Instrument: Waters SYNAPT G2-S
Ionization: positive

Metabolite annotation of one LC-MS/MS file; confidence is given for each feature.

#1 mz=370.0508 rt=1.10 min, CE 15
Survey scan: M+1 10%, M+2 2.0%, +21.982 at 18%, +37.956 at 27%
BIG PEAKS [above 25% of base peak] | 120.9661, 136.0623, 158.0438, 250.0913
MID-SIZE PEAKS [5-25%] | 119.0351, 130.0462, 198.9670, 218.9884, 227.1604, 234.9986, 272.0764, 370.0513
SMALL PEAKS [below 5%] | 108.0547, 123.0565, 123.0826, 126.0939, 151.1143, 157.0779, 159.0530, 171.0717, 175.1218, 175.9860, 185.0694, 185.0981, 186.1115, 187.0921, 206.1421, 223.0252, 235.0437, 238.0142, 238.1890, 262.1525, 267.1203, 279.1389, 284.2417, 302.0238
adenosine 5'-monophosphate, Nc1ncnc2c1ncn2C1OC(COP(=O)(O)O)C(O)C1O or a close isomer (C10H14N5O7P, [M+Na]+). Class: Purine nucleotides. Confidence 0.92.
Peaks:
  136.0623 = C5H6N5+
  158.0438 = C5H5N5Na+
  250.0913 = C8H13N5NaO3+ (C2HO4P lost)
  272.0764 = C10H11N5NaO3+ (H3PO4 lost)
  370.0513 = precursor
Possible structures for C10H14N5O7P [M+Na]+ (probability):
  0.08 adenosine 5'-monophosphate, Nc1ncnc2c1ncn2C1OC(COP(=O)(O)O)C(O)C1O
  0.05 Alpha-adenosine monophosphate, Nc1ncnc2ncn(C3OC(COP(=O)(O)O)C(O)C3O)c12
  0.04 3'-AMP, Nc1ncnc2c1ncn2C1OC(CO)C(OP(=O)(O)O)C1O
  0.03 7-(5-O-phosphono-ribofuranosyl)-7H-purin-2-amine, N=c1nc2ncn(C3OC(COP(=O)(O)O)C(O)C3O)c2c[nH]1
  0.80 not listed

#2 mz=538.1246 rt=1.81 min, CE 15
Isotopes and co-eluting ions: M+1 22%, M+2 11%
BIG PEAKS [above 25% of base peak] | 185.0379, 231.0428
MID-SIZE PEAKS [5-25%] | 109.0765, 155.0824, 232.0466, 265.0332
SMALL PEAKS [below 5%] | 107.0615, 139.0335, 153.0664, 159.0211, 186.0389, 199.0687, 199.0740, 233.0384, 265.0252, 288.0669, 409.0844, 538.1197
The ion is C18H28N5O10S2+. Class: Carboxylic acids and derivatives. Confidence 0.94.
Peaks:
  109.0765 = C6H9N2+
  153.0664 = C7H9N2O2+
  155.0824 = C7H11N2O2+
  185.0379 = C7H9N2O2S+

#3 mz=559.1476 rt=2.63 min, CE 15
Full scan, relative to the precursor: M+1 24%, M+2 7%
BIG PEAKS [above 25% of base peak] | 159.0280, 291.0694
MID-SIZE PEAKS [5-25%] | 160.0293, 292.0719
The ion is C20H24N8NaO10+. Class: Purine nucleosides. Confidence 0.99.
Peaks:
  159.0280 = C5H4N4NaO+

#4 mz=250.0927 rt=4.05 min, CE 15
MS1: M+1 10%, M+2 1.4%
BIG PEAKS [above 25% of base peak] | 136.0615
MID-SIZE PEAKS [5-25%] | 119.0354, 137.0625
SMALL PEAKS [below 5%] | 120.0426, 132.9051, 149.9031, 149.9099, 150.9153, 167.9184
The ion is C10H12N5O3+. This ion alone may not settle the call. Confidence 0.91.
Peaks:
  119.0354 = C5H3N4+ (C5H9NO3 lost)
  136.0615 = C5H6N5+ (C5H6O3 lost)

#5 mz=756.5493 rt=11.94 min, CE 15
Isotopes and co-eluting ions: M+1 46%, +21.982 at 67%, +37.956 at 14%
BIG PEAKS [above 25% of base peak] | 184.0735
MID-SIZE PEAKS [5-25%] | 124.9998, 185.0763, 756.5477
PC 34:3, C42H78NO8P, [M+H]+; phosphatidylcholine by its class-specific fragments.
Peaks:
  124.9998 = C2H6O4P+
  184.0735 = C5H15NO4P+
  756.5477 = precursor

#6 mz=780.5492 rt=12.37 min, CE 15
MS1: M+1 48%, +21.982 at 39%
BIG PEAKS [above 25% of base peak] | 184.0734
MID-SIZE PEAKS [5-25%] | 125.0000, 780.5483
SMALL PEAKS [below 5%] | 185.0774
Likely formula C44H78NO8P ([M+H]+, ion C44H79NO8P+). Class: Glycerophospholipids. Confidence 0.99.
Peaks:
  125.0000 = C2H6O4P+
  184.0734 = C5H15NO4P+
  780.5483 = precursor

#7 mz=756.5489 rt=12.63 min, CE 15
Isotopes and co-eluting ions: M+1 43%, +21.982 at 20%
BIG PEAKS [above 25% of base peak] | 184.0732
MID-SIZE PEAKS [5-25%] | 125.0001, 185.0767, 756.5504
Likely formula C42H78NO8P ([M+H]+, ion C42H79NO8P+). Class: Glycerophospholipids. Confidence 0.98.
Peaks:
  125.0001 = C2H6O4P+
  184.0732 = C5H15NO4P+
  756.5504 = precursor

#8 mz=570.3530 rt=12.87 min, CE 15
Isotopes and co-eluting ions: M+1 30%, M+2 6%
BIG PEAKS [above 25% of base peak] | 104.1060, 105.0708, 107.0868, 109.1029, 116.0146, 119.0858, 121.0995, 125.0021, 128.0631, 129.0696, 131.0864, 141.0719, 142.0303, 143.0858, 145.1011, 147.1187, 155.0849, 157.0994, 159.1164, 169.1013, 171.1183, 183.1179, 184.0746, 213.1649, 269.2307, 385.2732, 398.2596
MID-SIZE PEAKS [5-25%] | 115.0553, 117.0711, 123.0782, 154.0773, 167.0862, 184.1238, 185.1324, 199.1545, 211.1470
LPC 22:5, C30H52NO7P, [M+H]+; lysophosphatidylcholine by its class-specific fragments. The chain is known only by its carbons and double bonds.
Peaks:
  105.0708 = C8H9+
  115.0553 = C9H7+
  119.0858 = C9H11+
  129.0696 = C10H9+
  131.0864 = C10H11+
  143.0858 = C11H11+
  145.1011 = C11H13+
  155.0849 = C12H11+
  159.1164 = C12H15+
  167.0862 = C13H11+
  169.1013 = C13H13+
  183.1179 = C14H15+
  184.0746 = C5H15NO4P+
  185.1324 = C14H17+
  211.1470 = C9H24O3P+
  213.1649 = C16H21+
  398.2596 = C22H39O4P+•

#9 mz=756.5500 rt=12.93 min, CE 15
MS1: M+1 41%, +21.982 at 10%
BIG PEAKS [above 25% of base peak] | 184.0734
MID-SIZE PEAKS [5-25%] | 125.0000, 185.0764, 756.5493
Likely formula C42H78NO8P ([M+H]+, ion C42H79NO8P+). Class: Glycerophospholipids. Confidence 0.98.
Peaks:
  125.0000 = C2H6O4P+
  184.0734 = C5H15NO4P+
  756.5493 = precursor

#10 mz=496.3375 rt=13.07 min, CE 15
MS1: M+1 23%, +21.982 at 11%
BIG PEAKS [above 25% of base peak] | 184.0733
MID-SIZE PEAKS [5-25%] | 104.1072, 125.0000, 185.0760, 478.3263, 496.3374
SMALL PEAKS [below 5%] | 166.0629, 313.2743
Level 3: LPC 16:0 | C24H50NO7P | [M+H]+.
Peaks:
  104.1072 = C5H14NO+
  125.0000 = C2H6O4P+
  166.0629 = C5H13NO3P+
  184.0733 = C5H15NO4P+
  496.3374 = precursor

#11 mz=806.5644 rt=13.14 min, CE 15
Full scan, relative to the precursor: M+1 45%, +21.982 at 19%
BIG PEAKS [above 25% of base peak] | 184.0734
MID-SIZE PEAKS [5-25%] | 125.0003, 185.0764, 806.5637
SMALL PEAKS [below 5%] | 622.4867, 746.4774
Fragments are those of a phosphatidylcholine. Mass fits PC 38:6, C46H80NO8P, as [M+H]+.
Peaks:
  125.0003 = C2H6O4P+
  184.0734 = C5H15NO4P+
  806.5637 = precursor

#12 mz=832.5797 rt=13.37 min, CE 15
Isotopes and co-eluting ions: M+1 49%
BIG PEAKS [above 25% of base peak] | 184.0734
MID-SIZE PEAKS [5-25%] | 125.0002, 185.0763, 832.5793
Likely formula C48H82NO8P ([M+H]+, ion C48H83NO8P+). Class: Glycerophospholipids. Confidence 0.99.
Peaks:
  125.0002 = C2H6O4P+
  184.0734 = C5H15NO4P+
  832.5793 = precursor

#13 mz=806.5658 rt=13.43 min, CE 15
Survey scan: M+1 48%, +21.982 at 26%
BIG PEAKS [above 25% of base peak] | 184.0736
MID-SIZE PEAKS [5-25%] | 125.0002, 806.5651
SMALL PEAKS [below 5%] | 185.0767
Likely formula C46H80NO8P ([M+H]+, ion C46H81NO8P+). Class: Glycerophospholipids. Confidence 0.94.
Peaks:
  125.0002 = C2H6O4P+
  184.0736 = C5H15NO4P+
  806.5651 = precursor

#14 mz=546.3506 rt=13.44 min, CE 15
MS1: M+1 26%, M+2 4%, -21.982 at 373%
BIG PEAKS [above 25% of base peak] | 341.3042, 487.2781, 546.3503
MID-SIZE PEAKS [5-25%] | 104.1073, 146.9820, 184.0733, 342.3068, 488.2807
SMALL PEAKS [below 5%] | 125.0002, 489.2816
[M+Na]+ of C26H54NO7P. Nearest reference: LPC 18:0; the fit is partial.
Peaks:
  104.1073 = C5H14NO+
  146.9820 = C2H5NaO4P+
  341.3042 = C21H41O3+
  487.2781 = C23H45NaO7P+ (C3H9N lost)
  546.3503 = precursor

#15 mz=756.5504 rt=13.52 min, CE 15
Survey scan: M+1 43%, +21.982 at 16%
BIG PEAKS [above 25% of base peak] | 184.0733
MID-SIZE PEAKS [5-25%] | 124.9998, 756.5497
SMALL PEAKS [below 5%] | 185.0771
Likely formula C42H78NO8P ([M+H]+, ion C42H79NO8P+). Confidence 0.98.
Peaks:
  124.9998 = C2H6O4P+
  184.0733 = C5H15NO4P+
  756.5497 = precursor

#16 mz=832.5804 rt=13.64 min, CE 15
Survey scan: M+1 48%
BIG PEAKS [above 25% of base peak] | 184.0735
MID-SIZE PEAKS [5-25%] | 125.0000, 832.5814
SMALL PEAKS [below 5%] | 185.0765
Likely formula C48H82NO8P ([M+H]+, ion C48H83NO8P+). Class: Glycerophospholipids. Confidence 0.99.
Peaks:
  125.0000 = C2H6O4P+
  184.0735 = C5H15NO4P+
  832.5814 = precursor

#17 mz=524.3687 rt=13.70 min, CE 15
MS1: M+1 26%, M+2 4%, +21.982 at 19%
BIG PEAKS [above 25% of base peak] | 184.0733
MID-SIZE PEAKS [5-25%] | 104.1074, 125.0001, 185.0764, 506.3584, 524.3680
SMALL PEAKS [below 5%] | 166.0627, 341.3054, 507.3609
LPC 18:0, C26H54NO7P, [M+H]+; lysophosphatidylcholine by its class-specific fragments. The spectrum gives chain length, not branching or attachment site.
Peaks:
  104.1074 = C5H14NO+
  125.0001 = C2H6O4P+
  184.0733 = C5H15NO4P+
  524.3680 = precursor

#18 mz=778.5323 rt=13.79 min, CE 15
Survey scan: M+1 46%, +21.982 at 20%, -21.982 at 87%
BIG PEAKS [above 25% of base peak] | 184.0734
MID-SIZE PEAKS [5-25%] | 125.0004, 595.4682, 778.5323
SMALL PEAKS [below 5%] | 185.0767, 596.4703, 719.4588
The ion is C42H78NNaO8P+. This ion alone may not settle the call. Confidence 0.96.
